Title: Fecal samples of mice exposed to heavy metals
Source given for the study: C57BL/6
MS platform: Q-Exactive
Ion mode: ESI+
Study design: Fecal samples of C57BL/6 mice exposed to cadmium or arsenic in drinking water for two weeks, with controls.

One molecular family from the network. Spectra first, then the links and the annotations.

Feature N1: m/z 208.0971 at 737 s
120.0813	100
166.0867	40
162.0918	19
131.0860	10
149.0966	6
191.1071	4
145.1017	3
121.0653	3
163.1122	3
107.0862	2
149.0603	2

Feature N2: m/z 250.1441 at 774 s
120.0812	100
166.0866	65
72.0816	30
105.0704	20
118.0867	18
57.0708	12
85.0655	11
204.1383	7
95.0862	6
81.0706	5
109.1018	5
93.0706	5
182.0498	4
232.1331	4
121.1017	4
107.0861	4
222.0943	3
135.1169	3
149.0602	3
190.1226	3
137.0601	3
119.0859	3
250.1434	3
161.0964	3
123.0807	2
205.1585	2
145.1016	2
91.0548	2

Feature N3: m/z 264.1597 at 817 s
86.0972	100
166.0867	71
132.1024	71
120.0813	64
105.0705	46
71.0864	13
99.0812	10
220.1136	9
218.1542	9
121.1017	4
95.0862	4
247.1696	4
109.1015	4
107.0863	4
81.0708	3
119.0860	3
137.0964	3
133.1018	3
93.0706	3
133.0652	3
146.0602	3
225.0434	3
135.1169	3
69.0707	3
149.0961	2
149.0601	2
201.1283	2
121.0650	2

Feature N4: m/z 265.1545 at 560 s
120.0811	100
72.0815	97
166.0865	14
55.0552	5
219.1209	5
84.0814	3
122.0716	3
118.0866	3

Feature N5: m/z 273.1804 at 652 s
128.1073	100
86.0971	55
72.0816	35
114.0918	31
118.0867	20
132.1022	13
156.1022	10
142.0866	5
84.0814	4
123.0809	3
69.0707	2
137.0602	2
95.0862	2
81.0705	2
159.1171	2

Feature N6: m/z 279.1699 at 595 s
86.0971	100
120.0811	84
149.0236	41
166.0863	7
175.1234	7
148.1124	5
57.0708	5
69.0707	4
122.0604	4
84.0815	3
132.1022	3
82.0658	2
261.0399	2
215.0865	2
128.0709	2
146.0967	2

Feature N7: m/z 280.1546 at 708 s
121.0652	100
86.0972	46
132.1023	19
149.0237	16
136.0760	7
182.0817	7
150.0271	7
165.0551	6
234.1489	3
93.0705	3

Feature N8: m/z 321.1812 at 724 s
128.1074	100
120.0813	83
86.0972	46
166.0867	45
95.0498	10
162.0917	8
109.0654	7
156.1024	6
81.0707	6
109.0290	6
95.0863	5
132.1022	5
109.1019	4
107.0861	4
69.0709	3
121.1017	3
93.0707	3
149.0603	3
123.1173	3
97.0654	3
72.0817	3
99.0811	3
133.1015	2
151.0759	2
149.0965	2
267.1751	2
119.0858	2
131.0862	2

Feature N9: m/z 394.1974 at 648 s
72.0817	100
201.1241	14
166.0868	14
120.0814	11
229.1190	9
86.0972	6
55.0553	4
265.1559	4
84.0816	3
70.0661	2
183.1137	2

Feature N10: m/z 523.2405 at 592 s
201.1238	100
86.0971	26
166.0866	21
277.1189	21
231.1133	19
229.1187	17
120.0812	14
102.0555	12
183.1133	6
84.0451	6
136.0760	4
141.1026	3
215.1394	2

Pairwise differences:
N4 to N6: +14.0154, +CH2
N4 to N9: +129.0430, +C5H7NO3
N6 to N7: +0.9847, +O -HN
N9 to N10: +129.0430, +C5H7NO3
N3 to N7: +15.9950, +O
N2 to N3: +14.0156, +CH2
N3 to N8: +57.0216, +C2H3NO
N1 to N2: +42.0470, +C3H6
N5 to N8: +48.0009, +C4

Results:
N4: Level 2: Valylphenylalanine | C14H20N2O3 | [M+H]+ | CC(C)C(N)C(O)=NC(Cc1ccccc1)C(=O)O
N6: The ion is C15H23N2O3+.
N9: Likely formula C19H27N3O6 ([M+H]+, ion C19H28N3O6+).
N7: The ion is C15H22NO4+. Likely class: Carboxylic acids and derivatives.
N10: The ion is C24H35N4O9+. Likely class: Polypeptides.
N3: Likely formula C15H21NO3 ([M+H]+, ion C15H22NO3+). Likely class: Carboxylic acids and derivatives.
N2: The ion is C14H20NO3+. Likely class: Carboxylic acids and derivatives.
N8: Level 3: related to the [M+H]+ ion of Phe-C6:0, CCCCCC(=O)NC(Cc1ccccc1)C(=O)O, with +C2H3NO (+57.0215 Da). 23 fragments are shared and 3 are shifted. So [M+H]+ of C17H24N2O4. Treat the relationship as a lead only.
N1: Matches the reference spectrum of N-acetylphenylalanine. Formula C11H13NO3, ion [M+H]+, structure CC(O)=NC(Cc1ccccc1)C(=O)O.
N5: Likely formula C13H24N2O4 ([M+H]+, ion C13H25N2O4+). Likely class: Carboxylic acids and derivatives.
